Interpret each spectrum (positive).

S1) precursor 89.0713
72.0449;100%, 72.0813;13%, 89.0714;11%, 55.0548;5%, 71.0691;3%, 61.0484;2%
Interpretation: Likely formula C3H8N2O ([M+H]+, ion C3H9N2O+). (p = 0.98). tR 23 s.
Chance of each structure for C3H8N2O [M+H]+: beta-alaninamide, NCCC(N)=O, p=20%; 1,1-Dimethylurea, CN(C)C(N)=O, p=8%; something else, p=72%
Peak formulas, by exact mass: 72.0449 C3H6NO+ loss of NH3; 89.0714 precursor

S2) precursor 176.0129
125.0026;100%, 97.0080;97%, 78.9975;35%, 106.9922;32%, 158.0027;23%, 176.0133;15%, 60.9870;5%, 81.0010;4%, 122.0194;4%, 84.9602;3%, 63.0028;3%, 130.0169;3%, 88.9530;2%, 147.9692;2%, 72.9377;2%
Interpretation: Unassigned. tR 30 s.

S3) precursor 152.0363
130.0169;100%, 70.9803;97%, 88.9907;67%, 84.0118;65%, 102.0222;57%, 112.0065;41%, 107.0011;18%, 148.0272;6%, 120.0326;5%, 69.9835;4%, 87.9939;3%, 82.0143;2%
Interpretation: No confident match or formula. tR 88 s.

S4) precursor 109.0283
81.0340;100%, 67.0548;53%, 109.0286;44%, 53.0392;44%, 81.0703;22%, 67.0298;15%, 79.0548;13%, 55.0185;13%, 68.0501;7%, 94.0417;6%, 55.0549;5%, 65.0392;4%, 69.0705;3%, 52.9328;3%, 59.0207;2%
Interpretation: Composition C6H5O2+; not identified further. (p = 1.00). tR 117 s.
Chance of each structure: 5-Hydroxymethyl-2-furancarboxaldehyde, O=Cc1ccc(CO)o1 as [M+H-H2O]+, p=35%; 1,4-benzoquinone, O=C1C=CC(=O)C=C1 as [M+H]+, p=4%; something else, p=61%
Peak formulas, by exact mass: 53.0392 C4H5+ loss of C2O2; 55.0185 C3H3O+ loss of C3H2O; 65.0392 C5H5+ loss of CO2; 81.0340 C5H5O+ loss of CO; 109.0286 precursor

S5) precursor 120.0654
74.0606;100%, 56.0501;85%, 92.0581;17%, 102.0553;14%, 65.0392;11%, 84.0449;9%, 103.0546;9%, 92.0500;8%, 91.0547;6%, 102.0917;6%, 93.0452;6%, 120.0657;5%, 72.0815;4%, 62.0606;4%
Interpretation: C4H9NO3, seen as [M+H]+. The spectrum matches threonine, CC(O)C(N)C(=O)O (MSI level 2). Could also be Homoserine (NC(CCO)C(=O)O). Belongs to Carboxylic acids and derivatives. tR 129 s.
Peak formulas, by exact mass: 56.0501 C3H6N+ loss of CH2O2 + H2O; 74.0606 C3H8NO+ loss of CH2O2; 84.0449 C4H6NO+ loss of 2 H2O; 102.0553 C4H8NO2+ loss of H2O; 120.0657 precursor

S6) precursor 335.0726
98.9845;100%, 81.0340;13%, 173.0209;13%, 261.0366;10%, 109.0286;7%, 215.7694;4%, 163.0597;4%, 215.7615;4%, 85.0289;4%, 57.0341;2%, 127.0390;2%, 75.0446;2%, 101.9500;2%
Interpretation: Likely formula C9H19O11P ([M+H]+, ion C9H20O11P+). Likely class: Glycerophospholipids. (p = 0.98). tR 131 s.
Chance of each structure for C9H19O11P [M+H]+: Glycerylphosphoinositol, O=P(O)(OCC(O)CO)OC1C(O)C(O)C(O)C(O)C1O, p=32%; O=P(O)(OCC(O)CO)OC1OC(CO)C(O)C(O)C1O, p=4%; O=P(O)(OC(CO)CO)OC1C(O)C(O)C(O)C(O)C1O (in silico), p=3%; something else, p=61%
Peak formulas, by exact mass: 81.0340 C5H5O+; 98.9845 H4O4P+; 109.0286 C6H5O2+; 173.0209 C3H10O6P+ loss of C6H10O5; 261.0366 C6H14O9P+ loss of C3H6O2

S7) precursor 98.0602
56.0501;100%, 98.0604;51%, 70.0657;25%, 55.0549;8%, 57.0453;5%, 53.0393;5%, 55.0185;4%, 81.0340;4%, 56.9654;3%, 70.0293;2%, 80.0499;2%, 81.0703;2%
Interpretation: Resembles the [M+H-H2O]+ spectrum of 5-aminopentanoate (NCCCCC(=O)O, m/z 100.0757); the precursor differs by -H2. That gives C5H8NO+. The formula is firmer than the structure. tR 131 s.
Peak formulas, by exact mass: 53.0393 C4H5+ loss of CH3NO; 55.0185 C3H3O+ loss of C2H5N; 55.0549 C4H7+ loss of HNCO; 56.0501 C3H6N+ loss of C2H2O; 70.0293 C3H4NO+ loss of C2H4; 70.0657 C4H8N+ loss of CO; 80.0499 C5H6N+ loss of H2O; 81.0340 C5H5O+ loss of NH3; 98.0604 precursor

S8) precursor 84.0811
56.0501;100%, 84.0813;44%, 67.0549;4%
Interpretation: Composition C5H10N+; not identified further. (p = 0.91). tR 187 s.
Chance of each structure for C5H9N [M+H]+: Pentanenitrile, CCCCC#N, p=16%; 2-methyl-3-methylideneazetidine, C=C1CNC1C, p=4%; something else, p=80%
Peak formulas, by exact mass: 56.0501 C3H6N+ loss of C2H4; 67.0549 C5H7+ loss of NH3; 84.0813 precursor

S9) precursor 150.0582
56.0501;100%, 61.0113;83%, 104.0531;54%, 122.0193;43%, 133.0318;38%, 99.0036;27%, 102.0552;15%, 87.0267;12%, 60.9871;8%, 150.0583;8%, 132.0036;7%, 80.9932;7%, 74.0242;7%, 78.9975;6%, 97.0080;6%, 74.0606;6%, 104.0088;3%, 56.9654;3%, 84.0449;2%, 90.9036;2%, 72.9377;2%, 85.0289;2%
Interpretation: Tentative: Methionine (C5H11NO2S, [M+H]+), CSCCC(N)C(=O)O, or a close isomer. Belongs to Organic acids and derivatives / Carboxylic acids and derivatives. tR 191 s.
Peak formulas, by exact mass: 56.0501 C3H6N+ loss of C2H6O2S; 61.0113 C2H5S+ loss of C3H7NO2; 74.0242 C2H4NO2+ loss of C3H8S; 74.0606 C3H8NO+ loss of C2H4OS; 84.0449 C4H6NO+ loss of CH6OS; 85.0289 C4H5O2+ loss of CH7NS; 87.0267 C4H7S+ loss of CH5NO2; 102.0552 C4H8NO2+ loss of CH4S; 104.0531 C4H10NS+ loss of CH2O2; 133.0318 C5H9O2S+ loss of NH3; 150.0583 precursor

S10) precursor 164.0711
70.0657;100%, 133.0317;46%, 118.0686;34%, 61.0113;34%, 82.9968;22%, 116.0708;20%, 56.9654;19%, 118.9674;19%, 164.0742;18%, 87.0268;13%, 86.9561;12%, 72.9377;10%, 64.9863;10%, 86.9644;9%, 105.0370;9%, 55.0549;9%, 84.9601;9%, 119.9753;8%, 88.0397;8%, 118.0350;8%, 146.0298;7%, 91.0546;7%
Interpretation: Composition C6H14NO2S+; not identified further. (p = 0.92). tR 231 s.
Peak formulas, by exact mass: 55.0549 C4H7+ loss of C2H7NO2S; 61.0113 C2H5S+ loss of C4H9NO2; 70.0657 C4H8N+ loss of C2H6O2S; 87.0268 C4H7S+ loss of C2H7NO2; 88.0397 C3H6NO2+ loss of C3H8S; 105.0370 C4H9OS+ loss of C2H5NO; 116.0708 C5H10NO2+ loss of CH4S; 118.0686 C5H12NS+ loss of CH2O2; 133.0317 C5H9O2S+ loss of CH5N; 164.0742 precursor

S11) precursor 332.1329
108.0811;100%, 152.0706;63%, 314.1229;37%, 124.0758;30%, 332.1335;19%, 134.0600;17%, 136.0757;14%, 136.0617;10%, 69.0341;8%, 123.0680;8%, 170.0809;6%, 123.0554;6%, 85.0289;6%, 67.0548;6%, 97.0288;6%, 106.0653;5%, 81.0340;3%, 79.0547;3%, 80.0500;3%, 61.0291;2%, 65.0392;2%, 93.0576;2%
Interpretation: Composition C14H22NO8+; not identified further. Likely class: Pyridines and derivatives. (p = 1.00). tR 243 s.
Peak formulas, by exact mass: 67.0548 C5H7+; 69.0341 C4H5O+; 85.0289 C4H5O2+; 97.0288 C5H5O2+; 106.0653 C7H8N+; 108.0811 C7H10N+; 124.0758 C7H10NO+; 134.0600 C8H8NO+ loss of C6H14O7; 136.0617 C4H10NO4+ loss of C10H12O4; 136.0757 C8H10NO+ loss of C6H12O7; 152.0706 C8H10NO2+ loss of C6H12O6; 170.0809 C8H12NO3+ loss of C6H10O5; 314.1229 C14H20NO7+ loss of H2O; 332.1335 precursor

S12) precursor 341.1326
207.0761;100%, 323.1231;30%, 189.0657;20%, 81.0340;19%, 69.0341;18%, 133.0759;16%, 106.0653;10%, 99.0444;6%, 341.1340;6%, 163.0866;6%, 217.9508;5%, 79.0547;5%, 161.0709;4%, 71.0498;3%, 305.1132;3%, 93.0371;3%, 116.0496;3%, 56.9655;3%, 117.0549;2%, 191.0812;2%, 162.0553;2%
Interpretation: Likely formula C15H20N2O7 ([M+H]+, ion C15H21N2O7+). (p = 0.94). tR 299 s.
Peak formulas, by exact mass: 69.0341 C4H5O+; 79.0547 C6H7+; 81.0340 C5H5O+; 99.0444 C5H7O2+; 106.0653 C7H8N+; 133.0759 C8H9N2+; 161.0709 C9H9N2O+ loss of C6H12O6; 163.0866 C9H11N2O+ loss of C6H10O6; 189.0657 C10H9N2O2+ loss of C5H12O5; 207.0761 C10H11N2O3+ loss of C5H10O4; 341.1340 precursor

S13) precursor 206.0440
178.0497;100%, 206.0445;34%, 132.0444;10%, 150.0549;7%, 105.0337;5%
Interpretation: [M+H]+ of xanthurenic acid (C10H7NO4); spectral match. O=C(O)c1cc(=O)c2cccc(O)c2[nH]1. tR 313 s.
Peak formulas, by exact mass: 105.0337 C7H5O+ loss of C3H3NO3; 132.0444 C8H6NO+ loss of C2H2O3; 178.0497 C9H8NO3+ loss of CO; 206.0445 precursor

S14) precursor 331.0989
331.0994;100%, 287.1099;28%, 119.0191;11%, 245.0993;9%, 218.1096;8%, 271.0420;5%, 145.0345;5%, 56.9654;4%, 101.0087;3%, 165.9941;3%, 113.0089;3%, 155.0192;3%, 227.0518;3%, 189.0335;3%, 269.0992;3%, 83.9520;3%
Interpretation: Likely formula C12H20O9 ([M+Na]+, ion C12H20NaO9+). (p = 0.96). tR 343 s.
Chance of each structure for C12H20O9 [M+Na]+: CC(C)OC1OC(COC(=O)CC(=O)O)C(O)C(O)C1O (in silico), p=11%; CCCOC1OC(COC(=O)CC(=O)O)C(O)C(O)C1O (in silico), p=6%; something else, p=83%
Peak formulas, by exact mass: 113.0089 CH5O6+; 155.0192 C3H7O7+ loss of C9H13NaO2; 245.0993 C9H18NaO6+ loss of C3H2O3; 269.0992 C11H18NaO6+ loss of CH2O3; 271.0420 C9H12NaO8+ loss of C3H8O; 287.1099 C11H20NaO7+ loss of CO2; 331.0994 precursor

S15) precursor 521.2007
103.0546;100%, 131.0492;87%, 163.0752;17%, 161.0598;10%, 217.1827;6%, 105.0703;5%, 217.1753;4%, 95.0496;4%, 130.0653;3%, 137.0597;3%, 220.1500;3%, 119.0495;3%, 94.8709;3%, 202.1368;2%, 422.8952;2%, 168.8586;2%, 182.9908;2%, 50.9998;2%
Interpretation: Composition C26H33O11+; not identified further. (p = 1.00). tR 365 s.
Peak formulas, by exact mass: 103.0546 C8H7+; 105.0703 C8H9+; 131.0492 C9H7O+; 161.0598 C10H9O2+; 163.0752 C10H11O2+

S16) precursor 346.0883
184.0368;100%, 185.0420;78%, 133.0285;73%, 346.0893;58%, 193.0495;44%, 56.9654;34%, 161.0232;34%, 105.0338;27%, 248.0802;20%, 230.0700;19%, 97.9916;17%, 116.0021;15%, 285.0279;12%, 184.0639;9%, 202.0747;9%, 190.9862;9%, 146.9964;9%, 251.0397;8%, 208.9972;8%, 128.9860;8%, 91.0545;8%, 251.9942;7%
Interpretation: Likely formula C15H17NO7 ([M+Na]+, ion C15H17NNaO7+). (p = 0.93). tR 402 s.
Peak formulas, by exact mass: 91.0545 C7H7+; 105.0338 C7H5O+; 133.0285 C8H5O2+; 161.0232 C9H5O3+ loss of C6H12NNaO4; 184.0368 C9H7NNaO2+ loss of C6H10O5; 185.0420 C6H10NaO5+ loss of C9H7NO2; 193.0495 C10H9O4+ loss of C5H8NNaO3; 346.0893 precursor

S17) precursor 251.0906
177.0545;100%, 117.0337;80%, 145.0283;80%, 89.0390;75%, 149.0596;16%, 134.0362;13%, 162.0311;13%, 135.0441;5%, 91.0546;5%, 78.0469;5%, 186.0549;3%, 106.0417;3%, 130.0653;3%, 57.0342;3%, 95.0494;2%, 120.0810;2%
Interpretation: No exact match. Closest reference: IsoFerulic acid, COc1ccc(C=CC(=O)O)cc1O ([M+H]+ 195.0652), shifted by +56.0262 (+C3H4O). That gives C13H14O5 ([M+H]+). The scaffold is a hypothesis. tR 405 s.
Peak formulas, by exact mass: 89.0390 C7H5+ loss of C6H10O5; 91.0546 C7H7+ loss of C6H8O5; 117.0337 C8H5O+ loss of C5H10O4; 134.0362 C8H6O2+•; 135.0441 C8H7O2+ loss of C5H8O3; 145.0283 C9H5O2+ loss of C4H10O3; 149.0596 C9H9O2+ loss of C4H6O3; 162.0311 C9H6O3+•; 177.0545 C10H9O3+ loss of C3H6O2

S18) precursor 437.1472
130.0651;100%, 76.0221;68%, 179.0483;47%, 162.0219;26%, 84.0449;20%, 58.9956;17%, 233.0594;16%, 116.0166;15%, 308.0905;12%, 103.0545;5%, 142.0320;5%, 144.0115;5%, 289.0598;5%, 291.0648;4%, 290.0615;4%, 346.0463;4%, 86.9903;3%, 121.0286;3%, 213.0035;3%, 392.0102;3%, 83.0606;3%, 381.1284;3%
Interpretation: [M+H]+ of C19H24N4O6S; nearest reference O=C(CCC(NCc1c[nH]c2ccccc12)C(=O)O)NC(CS)C(=O)NCC(=O)O, or a close isomer. tR 417 s.
Peak formulas, by exact mass: 76.0221 C2H6NS+; 84.0449 C4H6NO+; 116.0166 C4H6NOS+; 130.0651 C9H8N+; 142.0320 C6H8NOS+; 144.0115 C5H6NO2S+; 162.0219 C5H8NO3S+; 308.0905 C16H12N4O3+•

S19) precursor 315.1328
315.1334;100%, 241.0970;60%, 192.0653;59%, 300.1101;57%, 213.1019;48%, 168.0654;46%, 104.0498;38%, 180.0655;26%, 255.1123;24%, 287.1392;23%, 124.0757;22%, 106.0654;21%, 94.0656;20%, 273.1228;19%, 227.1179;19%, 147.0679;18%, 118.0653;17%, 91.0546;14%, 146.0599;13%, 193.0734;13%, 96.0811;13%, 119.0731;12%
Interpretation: Ion C17H19N2O4+; neutral C17H18N2O4, RDBE 10; structure open. tR 431 s.
Peak formulas, by exact mass: 91.0546 C7H7+; 94.0656 C6H8N+; 96.0811 C6H10N+; 104.0498 C7H6N+; 106.0654 C7H8N+; 118.0653 C8H8N+ loss of C9H11NO4; 119.0731 C8H9N+•; 124.0757 C7H10NO+ loss of C10H9NO3; 146.0599 C9H8NO+ loss of C8H11NO3; 147.0679 C9H9NO+•; 168.0654 C8H10NO3+ loss of C9H9NO; 180.0655 C9H10NO3+ loss of C8H9NO; 192.0653 C10H10NO3+ loss of C7H9NO; 193.0734 C10H11NO3+•; 213.1019 C13H13N2O+ loss of C4H6O3; 227.1179 C14H15N2O+ loss of C3H4O3; 241.0970 C14H13N2O2+ loss of C3H6O2; 287.1392 C16H19N2O3+ loss of CO; 300.1101 C16H16N2O4+•; 315.1334 precursor

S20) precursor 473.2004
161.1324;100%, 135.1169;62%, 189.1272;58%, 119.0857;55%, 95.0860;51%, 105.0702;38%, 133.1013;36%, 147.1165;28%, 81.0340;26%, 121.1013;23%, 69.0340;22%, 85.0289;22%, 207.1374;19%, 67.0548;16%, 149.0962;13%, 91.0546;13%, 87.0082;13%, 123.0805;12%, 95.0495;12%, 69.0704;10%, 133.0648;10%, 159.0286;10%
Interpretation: Likely formula C22H32O11 ([M+H]+, ion C22H33O11+). (p = 0.94). tR 433 s.
Peak formulas, by exact mass: 67.0548 C5H7+; 69.0340 C4H5O+; 69.0704 C5H9+; 81.0340 C5H5O+; 85.0289 C4H5O2+; 87.0082 C3H3O3+; 91.0546 C7H7+; 95.0495 C6H7O+; 95.0860 C7H11+; 105.0702 C8H9+; 119.0857 C9H11+; 121.1013 C9H13+; 123.0805 C8H11O+; 133.0648 C9H9O+; 133.1013 C10H13+; 135.1169 C10H15+; 147.1165 C11H15+; 149.0962 C10H13O+; 159.0286 C6H7O5+; 161.1324 C12H17+; 189.1272 C13H17O+

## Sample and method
Species: Arabidopsis thaliana
Acquired on: Q Exactive
Material: leaves
Genotype: sulfotransferase 2a mutant
Extract: methanol-water (1:1)
Method: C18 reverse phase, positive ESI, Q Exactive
Time: 0 h after wounding
Setting: far-red enriched light
Treatment: wounding
Project: Athaliana WT mutant 0-6h positive mode
